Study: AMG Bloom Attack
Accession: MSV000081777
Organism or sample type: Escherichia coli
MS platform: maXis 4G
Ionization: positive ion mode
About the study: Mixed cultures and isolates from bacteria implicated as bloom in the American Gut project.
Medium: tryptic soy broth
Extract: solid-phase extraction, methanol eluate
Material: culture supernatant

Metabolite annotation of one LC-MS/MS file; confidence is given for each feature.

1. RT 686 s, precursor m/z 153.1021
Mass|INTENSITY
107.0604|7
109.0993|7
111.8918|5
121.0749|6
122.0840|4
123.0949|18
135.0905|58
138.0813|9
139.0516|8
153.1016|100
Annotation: Likely formula C8H12N2O ([M+H]+, ion C8H13N2O+). Confidence 0.92.
Candidates for C8H12N2O [M+H]+, with the chance of each: 2-(3,6-dimethylpyrazin-2-yl)ethanol, Cc1cnc(C)c(CCO)n1, p=0.30 | 2-(5,6-dimethylpyrazin-2-yl)ethanol, Cc1ncc(CCO)nc1C, p=0.07 | Cc1cnc(CCO)c(C)n1 (in silico), p=0.06 | other, p=0.57
Peak assignments: m/z 153.1016 precursor | m/z 135.0905 C8H11N2+ | m/z 121.0749 C7H9N2+ | m/z 107.0604 C6H7N2+

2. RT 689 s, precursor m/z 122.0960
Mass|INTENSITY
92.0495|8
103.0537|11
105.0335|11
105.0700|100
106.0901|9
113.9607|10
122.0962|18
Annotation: Composition C8H12N+; not identified further. Confidence 0.92.
Peak assignments: m/z 122.0962 precursor | m/z 105.0700 C8H9+ | m/z 92.0495 C6H6N+

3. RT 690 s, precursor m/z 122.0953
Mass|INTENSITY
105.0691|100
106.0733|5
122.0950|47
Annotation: Composition C8H12N+; not identified further. Class: Benzene and substituted derivatives. Confidence 0.99.
Peak assignments: m/z 122.0950 precursor | m/z 105.0691 C8H9+

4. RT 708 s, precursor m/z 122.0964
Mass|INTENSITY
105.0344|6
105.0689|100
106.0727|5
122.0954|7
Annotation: Composition C8H12N+; not identified further. Confidence 0.91.
Peak assignments: m/z 122.0954 precursor | m/z 105.0689 C8H9+

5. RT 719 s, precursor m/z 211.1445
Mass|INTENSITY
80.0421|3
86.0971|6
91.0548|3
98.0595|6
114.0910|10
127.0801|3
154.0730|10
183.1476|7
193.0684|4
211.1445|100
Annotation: [M+H]+ of C11H18N2O2: Cyclo(proline-leucine), CC(C)CC1NC(=O)C2CCCN2C1=O, or an isomer much like it. Class: Carboxylic acids and derivatives. Confidence 0.93.
Candidates for C11H18N2O2 [M+H]+, with the chance of each: Cyclo(proline-leucine), CC(C)CC1NC(=O)C2CCCN2C1=O, p=0.45 | CCCCC1NC(=O)C2CCCN2C1=O, p=0.05 | other, p=0.50
Peak assignments: m/z 211.1445 precursor | m/z 183.1476 C10H19N2O+ | m/z 114.0910 C6H12NO+ | m/z 98.0595 C5H8NO+ | m/z 91.0548 C7H7+ | m/z 86.0971 C5H12N+

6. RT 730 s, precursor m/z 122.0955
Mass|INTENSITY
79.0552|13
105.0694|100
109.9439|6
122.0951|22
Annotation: Composition C8H12N+; not identified further. Confidence 0.95.
Peak assignments: m/z 122.0951 precursor | m/z 105.0694 C8H9+ | m/z 79.0552 C6H7+

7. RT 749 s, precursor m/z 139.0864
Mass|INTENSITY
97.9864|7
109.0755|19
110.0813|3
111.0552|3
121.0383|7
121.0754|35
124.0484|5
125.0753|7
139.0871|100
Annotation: Likely formula C7H10N2O ([M+H]+, ion C7H11N2O+). Confidence 0.95.
Candidates for C7H10N2O [M+H]+, with the chance of each: (5-cyclopropyl-1H-imidazol-2-yl)methanol, OCc1ncc(C2CC2)[nH]1, p=0.14 | 3-(1-methylimidazol-2-yl)prop-2-en-1-ol, Cn1ccnc1C=CCO, p=0.09 | 3-(2-methyl-1H-imidazol-5-yl)prop-2-en-1-ol, Cc1ncc(C=CCO)[nH]1, p=0.09 | (5,6-dimethylpyrazin-2-yl)methanol, Cc1ncc(CO)nc1C, p=0.05 | (5,6-dimethylpyrimidin-4-yl)methanol, Cc1ncnc(CO)c1C, p=0.03 | other, p=0.60
Peak assignments: m/z 139.0871 precursor | m/z 121.0754 C7H9N2+ | m/z 111.0552 C5H7N2O+ | m/z 109.0755 C6H9N2+

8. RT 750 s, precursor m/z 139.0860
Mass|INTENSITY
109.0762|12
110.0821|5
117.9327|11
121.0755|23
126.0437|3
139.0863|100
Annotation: Likely formula C7H10N2O ([M+H]+, ion C7H11N2O+). Confidence 0.93.
Candidates for C7H10N2O [M+H]+, with the chance of each: (5-cyclopropyl-1H-imidazol-2-yl)methanol, OCc1ncc(C2CC2)[nH]1, p=0.10 | (5,6-dimethylpyrimidin-4-yl)methanol, Cc1ncnc(CO)c1C, p=0.05 | 3-(2-methyl-1H-imidazol-5-yl)prop-2-en-1-ol, Cc1ncc(C=CCO)[nH]1, p=0.05 | other, p=0.80
Peak assignments: m/z 139.0863 precursor | m/z 121.0755 C7H9N2+ | m/z 109.0762 C6H9N2+

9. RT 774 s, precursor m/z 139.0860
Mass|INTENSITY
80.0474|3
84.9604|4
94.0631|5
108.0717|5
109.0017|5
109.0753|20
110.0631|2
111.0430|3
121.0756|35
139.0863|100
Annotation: Likely formula C7H10N2O ([M+H]+, ion C7H11N2O+). Confidence 0.90.
Candidates for C7H10N2O [M+H]+, with the chance of each: 2-(3-methylpyrazin-2-yl)ethanol, Cc1nccnc1CCO, p=0.15 | 2-(6-methylpyrazin-2-yl)ethanol, Cc1cncc(CCO)n1, p=0.15 | 2-(5-methylpyrazin-2-yl)ethanol, Cc1cnc(CCO)cn1, p=0.05 | 3-(2-methyl-1H-imidazol-5-yl)prop-2-en-1-ol, Cc1ncc(C=CCO)[nH]1, p=0.03 | other, p=0.62
Peak assignments: m/z 139.0863 precursor | m/z 121.0756 C7H9N2+ | m/z 109.0753 C6H9N2+ | m/z 94.0631 C6H8N+ | m/z 80.0474 C5H6N+

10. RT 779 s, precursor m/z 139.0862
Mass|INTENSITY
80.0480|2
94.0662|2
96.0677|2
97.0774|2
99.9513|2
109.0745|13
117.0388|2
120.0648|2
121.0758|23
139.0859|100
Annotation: Ion formula probably C7H11N2O+. Confidence 0.73.
Peak assignments: m/z 139.0859 precursor | m/z 121.0758 C7H9N2+ | m/z 109.0745 C6H9N2+ | m/z 94.0662 C6H8N+ | m/z 80.0480 C5H6N+

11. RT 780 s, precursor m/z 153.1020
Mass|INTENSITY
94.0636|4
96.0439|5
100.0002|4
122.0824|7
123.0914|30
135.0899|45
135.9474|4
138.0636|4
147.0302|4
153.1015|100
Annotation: Composition C8H13N2O+; not identified further. Confidence 1.00.
Peak assignments: m/z 153.1015 precursor | m/z 135.0899 C8H11N2+ | m/z 123.0914 C7H11N2+ | m/z 96.0439 C5H6NO+ | m/z 94.0636 C6H8N+

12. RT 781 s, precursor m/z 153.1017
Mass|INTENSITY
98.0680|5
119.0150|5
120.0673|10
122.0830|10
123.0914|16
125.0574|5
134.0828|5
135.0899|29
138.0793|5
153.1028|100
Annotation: Likely formula C8H12N2O ([M+H]+, ion C8H13N2O+). Confidence 0.95.
Candidates for C8H12N2O [M+H]+, with the chance of each: CCc1cncc(CCO)n1 (in silico), p=0.07 | CCc1cnc(CCO)cn1 (in silico), p=0.05 | Cc1cnc(CCO)c(C)n1 (in silico), p=0.05 | other, p=0.83
Peak assignments: m/z 153.1028 precursor | m/z 135.0899 C8H11N2+ | m/z 123.0914 C7H11N2+
